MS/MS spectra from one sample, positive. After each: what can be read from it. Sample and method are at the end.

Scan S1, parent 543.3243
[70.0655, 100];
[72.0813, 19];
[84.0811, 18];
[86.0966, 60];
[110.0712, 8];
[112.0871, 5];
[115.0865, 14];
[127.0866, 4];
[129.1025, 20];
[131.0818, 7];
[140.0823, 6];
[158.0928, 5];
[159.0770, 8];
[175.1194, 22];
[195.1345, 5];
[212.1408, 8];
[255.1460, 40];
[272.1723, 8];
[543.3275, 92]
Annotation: Composition C23H43N8O7+; not identified further. Likely class: Polypeptides. Confidence 0.97. Eluted at 41 s.
Peaks:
- 70.0655 C4H8N+
- 72.0813 C4H10N+
- 84.0811 C5H10N+
- 86.0966 C5H12N+
- 110.0712 C5H8N3+
- 112.0871 C5H10N3+
- 115.0865 C5H11N2O+
- 127.0866 C6H11N2O+
- 129.1025 C6H13N2O+
- 131.0818 C5H11N2O2+
- 140.0823 C6H10N3O+
- 158.0928 C6H12N3O2+
- 159.0770 C6H11N2O3+
- 175.1194 C6H15N4O2+
- 255.1460 C11H19N4O3+
- 272.1723 C11H22N5O3+
- 543.3275 C23H43N8O7+ precursor

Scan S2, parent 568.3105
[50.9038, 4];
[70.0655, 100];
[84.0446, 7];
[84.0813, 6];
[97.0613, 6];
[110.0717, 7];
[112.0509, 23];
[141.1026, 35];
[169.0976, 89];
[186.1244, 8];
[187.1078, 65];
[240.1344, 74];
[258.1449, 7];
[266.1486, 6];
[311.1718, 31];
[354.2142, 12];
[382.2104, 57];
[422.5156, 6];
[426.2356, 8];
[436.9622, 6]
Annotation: Likely formula C25H41N7O8 ([M+H]+, ion C25H42N7O8+). Confidence 0.93. Eluted at 46 s.
Candidates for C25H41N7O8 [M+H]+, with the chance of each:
- CC(N)C(=O)NC(C)C(=O)N1CCCC1C(=O)NC(C)C(=O)NC(C)C(=O)N1CCCC1C(=O)NC(C)C(=O)O (in silico), p=22%
- none of these, p=78%
Peaks:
- 70.0655 C4H8N+
- 84.0446 C4H6NO+
- 84.0813 C5H10N+
- 110.0717 C5H8N3+
- 112.0509 C4H6N3O+
- 141.1026 C7H13N2O+
- 169.0976 C8H13N2O2+
- 186.1244 C8H16N3O2+
- 187.1078 C8H15N2O3+
- 240.1344 C11H18N3O3+
- 258.1449 C11H20N3O4+
- 426.2356 C19H32N5O6+

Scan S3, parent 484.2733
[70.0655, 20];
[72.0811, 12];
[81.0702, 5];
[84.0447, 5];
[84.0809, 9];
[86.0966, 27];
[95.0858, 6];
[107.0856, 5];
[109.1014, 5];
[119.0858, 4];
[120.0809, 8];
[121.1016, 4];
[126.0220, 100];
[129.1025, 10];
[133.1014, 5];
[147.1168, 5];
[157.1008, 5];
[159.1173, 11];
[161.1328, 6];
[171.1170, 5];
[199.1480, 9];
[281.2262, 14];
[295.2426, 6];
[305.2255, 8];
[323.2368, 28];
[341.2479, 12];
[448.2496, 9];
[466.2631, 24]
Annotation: Best ion formula, uncertain: C25H42NO6S+. Confidence 0.57. Eluted at 204 s.
Candidates, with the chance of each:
- CC(CC(=O)NCCS(=O)(=O)O)C1CCC2C3C(O)CC4CC(=O)CCC4(C)C3CCC12C as [M+H]+ (in silico), p=7%
- CC(CC(=O)NCCS(=O)(=O)O)C1CCC2C3C(O)C(O)C4CC(O)CCC4(C)C3CCC12C as [M+H-H2O]+ (in silico), p=4%
- none of these, p=89%
Peaks:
- 70.0655 C4H8N+
- 72.0811 C4H10N+
- 81.0702 C6H9+
- 84.0447 C4H6NO+
- 84.0809 C5H10N+
- 86.0966 C5H12N+
- 95.0858 C7H11+
- 107.0856 C8H11+
- 109.1014 C8H13+
- 119.0858 C9H11+
- 120.0809 C8H10N+
- 121.1016 C9H13+
- 126.0220 C2H8NO3S+
- 133.1014 C10H13+
- 147.1168 C11H15+
- 157.1008 C12H13+
- 159.1173 C12H15+
- 161.1328 C12H17+
- 171.1170 C13H15+
- 199.1480 C15H19+
- 281.2262 C21H29+
- 295.2426 C22H31+
- 305.2255 C23H29+
- 323.2368 C23H31O+
- 341.2479 C23H33O2+
- 466.2631 C25H40NO5S+ (H2O lost)

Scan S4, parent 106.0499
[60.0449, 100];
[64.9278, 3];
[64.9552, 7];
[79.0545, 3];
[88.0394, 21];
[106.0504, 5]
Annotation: Composition C3H8NO3+; not identified further. Likely class: Carboxylic acids and derivatives. Confidence 1.00. Eluted at 418 s.
Peaks:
- 60.0449 C2H6NO+ (CH2O2 lost)
- 88.0394 C3H6NO2+ (H2O lost)
- 106.0504 C3H8NO3+ precursor

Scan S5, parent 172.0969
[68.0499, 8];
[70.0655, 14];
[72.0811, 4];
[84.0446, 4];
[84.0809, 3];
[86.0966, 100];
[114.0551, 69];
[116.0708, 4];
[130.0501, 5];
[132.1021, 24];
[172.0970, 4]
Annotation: Likely formula C8H13NO3 ([M+H]+, ion C8H14NO3+). Confidence 0.76. Eluted at 21 s.
Peaks:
- 68.0499 C4H6N+
- 70.0655 C4H8N+
- 86.0966 C5H12N+ (C3H2O3 lost)
- 114.0551 C5H8NO2+ (C3H6O lost)
- 116.0708 C5H10NO2+ (C3H4O lost)
- 130.0501 C5H8NO3+ (C3H6 lost)
- 172.0970 C8H14NO3+ precursor

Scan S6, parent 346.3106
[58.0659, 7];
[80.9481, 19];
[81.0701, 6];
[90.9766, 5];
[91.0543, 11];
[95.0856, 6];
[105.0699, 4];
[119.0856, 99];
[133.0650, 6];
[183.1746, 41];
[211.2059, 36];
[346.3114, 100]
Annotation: Composition C23H40NO+; not identified further. Confidence 0.98. Eluted at 350 s.
Peaks:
- 58.0659 C3H8N+
- 81.0701 C6H9+
- 91.0543 C7H7+
- 95.0856 C7H11+
- 105.0699 C8H9+
- 119.0856 C9H11+
- 133.0650 C9H9O+
- 183.1746 C12H23O+
- 211.2059 C14H27O+
- 346.3114 C23H40NO+ precursor

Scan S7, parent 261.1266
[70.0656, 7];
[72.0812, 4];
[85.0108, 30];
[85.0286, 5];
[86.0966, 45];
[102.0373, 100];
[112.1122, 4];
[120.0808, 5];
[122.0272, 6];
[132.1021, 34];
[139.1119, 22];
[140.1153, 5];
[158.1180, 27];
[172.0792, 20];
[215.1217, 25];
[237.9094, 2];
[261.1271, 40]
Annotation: Likely formula C11H20N2O3S ([M+H]+, ion C11H21N2O3S+). Likely class: Carboxylic acids and derivatives. Confidence 0.97. Eluted at 152 s.
Peaks:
- 70.0656 C4H8N+
- 72.0812 C4H10N+
- 85.0108 C4H5S+
- 85.0286 C4H5O2+
- 86.0966 C5H12N+
- 102.0373 C4H8NS+
- 120.0808 C8H10N+
- 122.0272 C3H8NO2S+
- 132.1021 C6H14NO2+
- 139.1119 C9H15O+
- 158.1180 C8H16NO2+
- 172.0792 C8H14NOS+ (C3H7NO2 lost)
- 215.1217 C10H19N2OS+ (CH2O2 lost)
- 261.1271 C11H21N2O3S+ precursor

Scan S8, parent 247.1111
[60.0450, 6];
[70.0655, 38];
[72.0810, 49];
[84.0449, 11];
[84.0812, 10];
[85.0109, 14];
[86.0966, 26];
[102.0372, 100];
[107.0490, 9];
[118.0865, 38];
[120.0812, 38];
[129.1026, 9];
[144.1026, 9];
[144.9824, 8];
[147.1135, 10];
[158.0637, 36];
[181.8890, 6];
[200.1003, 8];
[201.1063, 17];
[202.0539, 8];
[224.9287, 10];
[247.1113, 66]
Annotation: Likely formula C10H18N2O3S ([M+H]+, ion C10H19N2O3S+). Likely class: Carboxylic acids and derivatives. Confidence 0.93. Eluted at 74 s.
Peaks:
- 60.0450 C2H6NO+
- 70.0655 C4H8N+
- 72.0810 C4H10N+
- 84.0449 C4H6NO+
- 84.0812 C5H10N+
- 85.0109 C4H5S+
- 86.0966 C5H12N+
- 102.0372 C4H8NS+
- 107.0490 C7H7O+
- 118.0865 C5H12NO2+
- 120.0812 C8H10N+
- 129.1026 C6H13N2O+
- 144.1026 C7H14NO2+
- 147.1135 C6H15N2O2+ (C4H4OS lost)
- 158.0637 C7H12NOS+ (C3H7NO2 lost)
- 201.1063 C9H17N2OS+ (CH2O2 lost)
- 202.0539 C8H12NO3S+ (C2H7N lost)
- 247.1113 C10H19N2O3S+ precursor

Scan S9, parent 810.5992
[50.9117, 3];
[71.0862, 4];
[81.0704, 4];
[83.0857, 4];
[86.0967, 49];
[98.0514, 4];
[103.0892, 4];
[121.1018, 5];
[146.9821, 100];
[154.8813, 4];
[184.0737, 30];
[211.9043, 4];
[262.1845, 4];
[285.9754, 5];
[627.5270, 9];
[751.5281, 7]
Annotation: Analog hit: PC 34:1 | [M+Na]+ | delta +28.0313 | +C2H4. Formula C44H86NO8P, [M+Na]+. The scaffold is a hypothesis. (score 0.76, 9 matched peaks). Eluted at 450 s.
Peaks:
- 71.0862 C5H11+
- 81.0704 C6H9+
- 83.0857 C6H11+
- 86.0967 C5H12N+
- 121.1018 C9H13+
- 146.9821 C2H5NaO4P+
- 751.5281 C41H77NaO8P+ (C3H9N lost)

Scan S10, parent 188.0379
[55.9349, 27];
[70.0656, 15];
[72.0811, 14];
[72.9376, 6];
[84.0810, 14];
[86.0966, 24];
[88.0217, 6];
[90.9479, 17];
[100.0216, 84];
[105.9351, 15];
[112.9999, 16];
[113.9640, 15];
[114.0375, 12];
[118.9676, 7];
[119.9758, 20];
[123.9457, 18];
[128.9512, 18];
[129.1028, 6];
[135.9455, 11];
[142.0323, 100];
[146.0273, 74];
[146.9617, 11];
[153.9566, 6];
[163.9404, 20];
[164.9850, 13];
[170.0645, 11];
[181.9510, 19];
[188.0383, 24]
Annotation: Composition C7H10NO3S+; not identified further. Another ion of the same compound would help confirm this. Confidence 0.98. Eluted at 43 s.
Peaks:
- 70.0656 C4H8N+
- 72.0811 C4H10N+
- 84.0810 C5H10N+
- 88.0217 C3H6NS+
- 100.0216 C4H6NS+ (C3H4O3 lost)
- 113.9640 C3NO2S+ (C4H10O lost)
- 114.0375 C5H8NS+ (C2H2O3 lost)
- 119.9758 C2H2NO3S+ (C5H8 lost)
- 142.0323 C6H8NOS+ (CH2O2 lost)
- 146.0273 C5H8NO2S+ (C2H2O lost)
- 188.0383 C7H10NO3S+ precursor

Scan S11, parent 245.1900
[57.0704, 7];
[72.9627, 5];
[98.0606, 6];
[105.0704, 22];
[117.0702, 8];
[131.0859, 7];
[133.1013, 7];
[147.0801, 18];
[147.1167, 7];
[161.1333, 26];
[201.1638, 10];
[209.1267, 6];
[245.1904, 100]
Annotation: Composition C17H25O+; not identified further. Confidence 0.99. Eluted at 349 s.
Candidates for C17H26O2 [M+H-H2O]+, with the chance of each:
- 3-(4-octylphenyl)propanoic acid, CCCCCCCCc1ccc(CCC(=O)O)cc1, p=17%
- 6-(4-pentylphenyl)hexanoic acid, CCCCCc1ccc(CCCCCC(=O)O)cc1, p=6%
- none of these, p=77%
Peaks:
- 57.0704 C4H9+
- 105.0704 C8H9+
- 117.0702 C9H9+
- 131.0859 C10H11+
- 133.1013 C10H13+
- 147.0801 C10H11O+ (C7H14 lost)
- 147.1167 C11H15+ (C6H10O lost)
- 161.1333 C12H17+ (C5H8O lost)
- 201.1638 C15H21+ (C2H4O lost)
- 245.1904 C17H25O+ precursor

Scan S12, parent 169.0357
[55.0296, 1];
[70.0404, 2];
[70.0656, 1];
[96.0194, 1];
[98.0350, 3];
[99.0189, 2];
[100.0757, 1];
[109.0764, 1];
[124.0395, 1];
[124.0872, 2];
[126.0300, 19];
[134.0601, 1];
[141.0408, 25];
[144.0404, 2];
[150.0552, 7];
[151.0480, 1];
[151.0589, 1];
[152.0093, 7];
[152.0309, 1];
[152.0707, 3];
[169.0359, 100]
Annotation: C5H4N4O3, [M+H]+: Uric acid or an isomer (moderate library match). O=c1[nH]c(=O)c2[nH]c(=O)[nH]c2[nH]1. (Organoheterocyclic compounds > Imidazopyrimidines). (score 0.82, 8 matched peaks). Eluted at 20 s.
Peaks:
- 96.0194 C3H2N3O+ (C2H3NO2 lost)
- 98.0350 C3H4N3O+ (C2HNO2 lost)
- 99.0189 C3H3N2O2+ (C2H2N2O lost)
- 126.0300 C4H4N3O2+ (HNCO lost)
- 141.0408 C4H5N4O2+ (CO lost)
- 169.0359 C5H5N4O3+ precursor
